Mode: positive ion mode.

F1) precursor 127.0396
109.0286 = 100 = C6H5O2+ (loss of H2O) / 127.0394 = 85 = C6H7O3+ precursor / 81.0343 = 24 = C5H5O+ (loss of CH2O2) / 84.9598 = 14 / 110.0336 = 5
What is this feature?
The ion is C6H7O3+. Estimated probability 1.00. tR 42 s.

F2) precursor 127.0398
109.0289 = 100 = C6H5O2+ (loss of H2O) / 127.0396 = 62 = C6H7O3+ precursor / 81.0337 = 18 = C5H5O+ (loss of CH2O2) / 84.9602 = 16 / 110.0324 = 5
Identity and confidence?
The ion is C6H7O3+. Estimated probability 1.00. tR 44 s.

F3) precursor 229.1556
229.1567 = 100 = C11H21N2O3+ precursor / 86.0963 = 74 = C5H12N+ (loss of C6H9NO3) / 116.0705 = 41 = C5H10NO2+ (loss of C6H11NO) / 84.0809 = 30 = C5H10N+ (loss of C6H11NO3) / 129.1033 = 22 = C6H13N2O+ (loss of C5H8O2) / 175.1227 = 10 = C11H15N2+ (loss of 3 H2O) / 183.1496 = 10 = C10H19N2O+ (loss of CH2O2) / 110.0725 = 9 / 84.0436 = 7 = C4H6NO+ (loss of C7H15NO2) / 185.1677 = 7 / 169.1000 = 7 / 171.1123 = 6 = C8H15N2O2+ (loss of C3H6O) / 211.1110 = 6 / 112.0873 = 6 / 120.0816 = 6 = C8H10N+ (loss of C3H11NO3) / 132.1052 = 5 / 97.0655 = 5 = C6H9O+ (loss of C5H12N2O2) / 115.0788 = 5
What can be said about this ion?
C11H21N2O3+; most likely C11H20N2O3 as [M+H]+. No structure assigned. Estimated probability 0.91. tR 46 s.

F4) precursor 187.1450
86.0969 = 100 = C5H12N+ (loss of C4H7NO2) / 84.0812 = 48 = C5H10N+ (loss of C4H9NO2) / 147.1141 = 41 = C6H15N2O2+ (loss of C3H4) / 130.0867 = 26 = C6H12NO2+ (loss of C3H7N) / 132.1023 = 24 = C6H14NO2+ (loss of C3H5N) / 129.1017 = 16 = C6H13N2O+ (loss of C3H6O) / 87.1011 = 12 / 116.0704 = 9 = C5H10NO2+ (loss of C4H9N) / 111.0825 = 8 / 143.1232 = 7 / 143.0732 = 6 / 130.0647 = 6 / 84.9590 = 6 / 131.0885 = 6 / 91.0563 = 6 / 153.0840 = 6 / 110.0718 = 6 / 109.0305 = 5
Which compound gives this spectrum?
The ion is C9H19N2O2+. Estimated probability 0.97. tR 46 s.

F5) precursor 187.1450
86.0968 = 100 = C5H12N+ (loss of C4H7NO2) / 147.1132 = 44 = C6H15N2O2+ (loss of C3H4) / 129.1034 = 39 = C6H13N2O+ (loss of C3H6O) / 84.0816 = 37 = C5H10N+ (loss of C4H9NO2) / 143.1179 = 19 = C7H15N2O+ (loss of C2H4O) / 130.0843 = 15 / 132.0998 = 10 / 178.1228 = 8 / 169.0834 = 8 / 109.0630 = 7 / 185.1015 = 6 / 163.9409 = 6 / 152.0703 = 5 / 141.0894 = 5 / 162.9996 = 4 / 171.1075 = 4 / 126.0933 = 4 / 82.0615 = 4
Best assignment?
The ion is C9H19N2O2+. Estimated probability 0.97. tR 47 s.

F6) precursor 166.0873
120.0810 = 100 = C8H10N+ (loss of CH2O2) / 84.9599 = 27 / 84.0819 = 25 = C5H10N+ (loss of C4H2O2) / 166.0870 = 24 = C9H12NO2+ precursor / 130.0653 = 17 = C9H8N+ (loss of 2 H2O) / 121.0838 = 15 / 132.0800 = 8 / 149.0444 = 7 / 125.9880 = 6 / 131.0527 = 5 / 107.0503 = 5 = C7H7O+ (loss of C2H5NO) / 133.0173 = 5 / 112.0770 = 4 / 81.0334 = 4 = C5H5O+ (loss of C4H7NO) / 139.0872 = 4 / 159.0938 = 4 / 151.0278 = 4 / 142.0252 = 4
What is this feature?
C9H12NO2+; most likely C9H11NO2 as [M+H]+. No structure assigned. Estimated probability 0.98. tR 48 s.

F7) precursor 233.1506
233.1507 = 100 = C10H21N2O4+ precursor / 86.0967 = 85 = C5H12N+ (loss of C5H9NO4) / 132.1023 = 76 = C6H14NO2+ (loss of C4H7NO2) / 187.1449 = 57 = C9H19N2O2+ (loss of CH2O2) / 110.0713 = 34 / 215.1408 = 30 = C10H19N2O3+ (loss of H2O) / 112.0883 = 14 / 84.0811 = 11 = C5H10N+ (loss of C5H11NO4) / 214.1315 = 10 / 75.0654 = 9 / 136.0763 = 9 = C8H10NO+ (loss of C2H11NO3) / 178.0961 = 8 / 209.0545 = 8 / 188.1508 = 8 / 142.1239 = 8 = C8H16NO+ (loss of C2H5NO3) / 87.0984 = 8 / 159.0941 = 8 / 191.0807 = 8
Best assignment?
C10H21N2O4+; most likely C10H20N2O4 as [M+H]+. No structure assigned. Estimated probability 0.95. tR 49 s.
Chance of each structure for C10H20N2O4 [M+H]+: Threonylleucine, CC(C)CC(NC(=O)C(N)C(C)O)C(=O)O: 6% | Thr-Ile, CCC(C)C(NC(=O)C(N)C(C)O)C(=O)O: 4% | something else: 90%

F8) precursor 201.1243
86.0972 = 100 = C5H12N+ (loss of C4H5NO3) / 201.1245 = 94 = C9H17N2O3+ precursor / 84.0803 = 66 = C5H10N+ (loss of C4H7NO3) / 175.1197 = 29 / 155.1195 = 28 / 173.1317 = 23 / 132.1040 = 20 / 110.0735 = 17 / 176.9739 = 16 / 156.1066 = 14 / 120.0802 = 14 = C8H10N+ (loss of CH7NO3) / 115.0533 = 14 / 177.1343 = 13 / 112.0858 = 13 / 110.0964 = 12 = C7H12N+ (loss of C2H5NO3) / 167.0294 = 11 / 161.0001 = 11 / 173.0592 = 11
Identity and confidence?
The ion is C9H17N2O3+. Likely class: Carboxylic acids and derivatives. Estimated probability 0.93. tR 51 s.

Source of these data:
Instrument: maXis
Run type: blank
Method: maXis
Study: UCSF E lenta cultures of 30 isolates
Repository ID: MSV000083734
